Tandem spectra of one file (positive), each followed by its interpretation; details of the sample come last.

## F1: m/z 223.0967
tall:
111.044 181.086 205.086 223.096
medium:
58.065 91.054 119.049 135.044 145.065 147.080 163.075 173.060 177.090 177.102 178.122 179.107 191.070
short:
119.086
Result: C12H15O4+ fits the precursor and fragments; [M+H]+ of C12H14O4. Structure not assigned. Eluted at 3.6 min.
Fragment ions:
  223.096 C12H15O4+ precursor
  205.086 C12H13O3+ loss of H2O
  191.070 C11H11O3+ loss of CH4O
  181.086 C10H13O3+ loss of C2H2O
  179.107 C11H15O2+ loss of CO2
  177.090 C11H13O2+ loss of CH2O2
  173.060 C11H9O2+ loss of CH6O2
  163.075 C10H11O2+ loss of C2H4O2
  147.080 C10H11O+ loss of C2H4O3
  145.065 C10H9O+ loss of C2H6O3
  135.044 C8H7O2+ loss of C4H8O2
  119.086 C9H11+
  119.049 C8H7O+
  111.044 C6H7O2+
  91.054 C7H7+

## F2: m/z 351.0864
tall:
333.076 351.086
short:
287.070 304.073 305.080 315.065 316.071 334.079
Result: Composition C20H15O6+; not identified further. Eluted at 3.7 min.
Fragment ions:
  351.086 C20H15O6+ precursor
  333.076 C20H13O5+ loss of H2O
  315.065 C20H11O4+ loss of 2 H2O
  305.080 C19H13O4+ loss of CH2O2
  304.073 C19H12O4+•
  287.070 C19H11O3+ loss of CH2O2 + H2O

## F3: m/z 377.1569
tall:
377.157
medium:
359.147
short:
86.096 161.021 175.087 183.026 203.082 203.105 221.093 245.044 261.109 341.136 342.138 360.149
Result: C18H26NaO7+; most likely C18H26O7 as [M+Na]+. No structure assigned. Eluted at 3.7 min.
Fragment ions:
  377.157 C18H26NaO7+ precursor
  359.147 C18H24NaO6+ loss of H2O

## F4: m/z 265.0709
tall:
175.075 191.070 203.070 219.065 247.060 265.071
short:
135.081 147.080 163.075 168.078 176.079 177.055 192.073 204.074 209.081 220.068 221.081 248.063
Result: C13H13O6+; most likely C13H12O6 as [M+H]+. No structure assigned. Eluted at 3.7 min.
Fragment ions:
  265.071 C13H13O6+ precursor
  247.060 C13H11O5+ loss of H2O
  221.081 C12H13O4+ loss of CO2
  219.065 C12H11O4+ loss of CH2O2
  203.070 C12H11O3+ loss of CH2O3
  191.070 C11H11O3+ loss of C2H2O3
  175.075 C11H11O2+ loss of C2H2O4
  163.075 C10H11O2+
  147.080 C10H11O+
Ranked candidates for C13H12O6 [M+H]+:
  0.26 COc1cc(O)c2c(c1)C1OC(=O)CC1(C)OC2=O
  0.74 not listed

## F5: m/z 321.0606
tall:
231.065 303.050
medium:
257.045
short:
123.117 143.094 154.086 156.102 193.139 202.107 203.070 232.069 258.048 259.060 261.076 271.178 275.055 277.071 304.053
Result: Composition C15H13O8+; not identified further. Class: Benzene and substituted derivatives. Eluted at 3.7 min.
Fragment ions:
  303.050 C15H11O7+ loss of H2O
  277.071 C14H13O6+ loss of CO2
  275.055 C14H11O6+ loss of CH2O2
  259.060 C14H11O5+ loss of CH2O3
  257.045 C14H9O5+ loss of CH2O2 + H2O
  231.065 C13H11O4+ loss of C2H2O4
  203.070 C12H11O3+

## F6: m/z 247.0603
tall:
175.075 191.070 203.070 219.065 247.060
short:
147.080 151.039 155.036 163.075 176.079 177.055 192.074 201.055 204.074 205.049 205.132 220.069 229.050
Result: Composition C13H11O5+; not identified further. Eluted at 3.6 min.
Fragment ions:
  247.060 C13H11O5+ precursor
  229.050 C13H9O4+ loss of H2O
  219.065 C12H11O4+ loss of CO
  203.070 C12H11O3+ loss of CO2
  201.055 C12H9O3+ loss of CH2O2
  191.070 C11H11O3+ loss of C2O2
  177.055 C10H9O3+ loss of C3H2O2
  175.075 C11H11O2+ loss of C2O3
  163.075 C10H11O2+ loss of C3O3
  151.039 C8H7O3+ loss of C5H4O2

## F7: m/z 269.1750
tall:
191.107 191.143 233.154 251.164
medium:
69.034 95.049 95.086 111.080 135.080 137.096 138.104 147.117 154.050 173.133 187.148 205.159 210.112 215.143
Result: Composition C15H25O4+; not identified further. Eluted at 3.7 min.
Fragment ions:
  251.164 C15H23O3+ loss of H2O
  233.154 C15H21O2+ loss of 2 H2O
  215.143 C15H19O+ loss of 3 H2O
  205.159 C14H21O+ loss of CH2O2 + H2O
  191.143 C13H19O+ loss of C2H6O3
  191.107 C12H15O2+ loss of C3H10O2
  187.148 C14H19+ loss of CH6O4
  173.133 C13H17+ loss of C2H8O4
  147.117 C11H15+
  137.096 C9H13O+
  135.080 C9H11O+
  111.080 C7H11O+
  95.086 C7H11+
  95.049 C6H7O+
  69.034 C4H5O+

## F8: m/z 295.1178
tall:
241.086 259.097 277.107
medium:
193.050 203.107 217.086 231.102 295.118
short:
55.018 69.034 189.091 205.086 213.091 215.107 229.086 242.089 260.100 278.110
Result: C15H19O6+; most likely C15H18O6 as [M+H]+. No structure assigned. Eluted at 3.7 min.
Fragment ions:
  295.118 C15H19O6+ precursor
  277.107 C15H17O5+ loss of H2O
  259.097 C15H15O4+ loss of 2 H2O
  241.086 C15H13O3+ loss of 3 H2O
  231.102 C14H15O3+ loss of CH2O2 + H2O
  229.086 C14H13O3+ loss of CH6O3
  217.086 C13H13O3+ loss of C2H6O3
  215.107 C14H15O2+ loss of CH4O4
  213.091 C14H13O2+ loss of CH6O4
  205.086 C12H13O3+ loss of C3H6O3
  203.107 C13H15O2+ loss of C2H4O4
  193.050 C10H9O4+
  189.091 C12H13O2+
  69.034 C4H5O+
  55.018 C3H3O+
Ranked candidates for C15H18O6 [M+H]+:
  0.29 COc1cc(O)c2c(c1)C1CC(O)C(O)CC1(C)OC2=O
  0.03 Scytalol A, COc1cc(O)c2c(c1)C(O)C1CC(C)(O)OCC1C2=O
  0.68 not listed

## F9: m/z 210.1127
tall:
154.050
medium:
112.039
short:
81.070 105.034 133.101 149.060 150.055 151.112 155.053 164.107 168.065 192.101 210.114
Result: Composition C11H16NO3+; not identified further. Eluted at 3.6 min.
Fragment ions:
  210.114 C11H16NO3+ precursor
  168.065 C8H10NO3+ loss of C3H6
  154.050 C7H8NO3+ loss of C4H8
  150.055 C8H8NO2+ loss of C3H8O
  149.060 C9H9O2+ loss of C2H7NO
  112.039 C5H6NO2+ loss of C6H10O
  81.070 C6H9+

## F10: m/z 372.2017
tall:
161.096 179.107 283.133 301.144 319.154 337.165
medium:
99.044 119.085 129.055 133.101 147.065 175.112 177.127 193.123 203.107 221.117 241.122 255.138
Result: C18H30NO7+; most likely C18H26O7 as [M+NH4]+. No structure assigned. Eluted at 3.7 min.
Fragment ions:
  337.165 C18H25O6+ loss of H2O + NH3
  319.154 C18H23O5+ loss of 2 H2O + NH3
  301.144 C18H21O4+ loss of H9NO3
  283.133 C18H19O3+ loss of H11NO4
  255.138 C17H19O2+
  241.122 C16H17O2+
  221.117 C13H17O3+
  203.107 C13H15O2+
  193.123 C12H17O2+
  179.107 C11H15O2+
  177.127 C12H17O+
  175.112 C12H15O+
  161.096 C11H13O+
  147.065 C6H11O4+
  133.101 C10H13+
  129.055 C6H9O3+
  119.085 C9H11+
  99.044 C5H7O2+

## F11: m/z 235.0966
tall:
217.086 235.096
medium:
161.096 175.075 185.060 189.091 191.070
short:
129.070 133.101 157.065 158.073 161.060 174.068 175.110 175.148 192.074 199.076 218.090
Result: C13H15O4+; most likely C13H14O4 as [M+H]+. No structure assigned. Eluted at 3.7 min.
Fragment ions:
  235.096 C13H15O4+ precursor
  217.086 C13H13O3+ loss of H2O
  191.070 C11H11O3+ loss of C2H4O
  189.091 C12H13O2+ loss of CH2O2
  185.060 C12H9O2+ loss of CH6O2
  175.075 C11H11O2+ loss of C2H4O2
  161.096 C11H13O+ loss of C2H2O3

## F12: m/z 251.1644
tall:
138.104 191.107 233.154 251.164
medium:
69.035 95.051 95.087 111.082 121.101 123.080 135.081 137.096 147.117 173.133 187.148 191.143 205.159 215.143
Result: Composition C15H23O3+; not identified further. Eluted at 3.7 min.
Fragment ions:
  251.164 C15H23O3+ precursor
  233.154 C15H21O2+ loss of H2O
  215.143 C15H19O+ loss of 2 H2O
  205.159 C14H21O+ loss of CH2O2
  191.143 C13H19O+ loss of C2H4O2
  191.107 C12H15O2+ loss of C3H8O
  187.148 C14H19+ loss of CH2O2 + H2O
  173.133 C13H17+ loss of C2H6O3
  147.117 C11H15+
  137.096 C9H13O+
  135.081 C9H11O+
  123.080 C8H11O+
  121.101 C9H13+

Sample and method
Sample origin: Alternaria
Instrument: Q Exactive
Time: 3 weeks
Extract: ethyl acetate
Material: fungal culture extract
Method: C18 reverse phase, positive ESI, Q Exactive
Project: Chemical and Genetic Fungal Diversity
Keywords: LCMS, ALTERNARIA
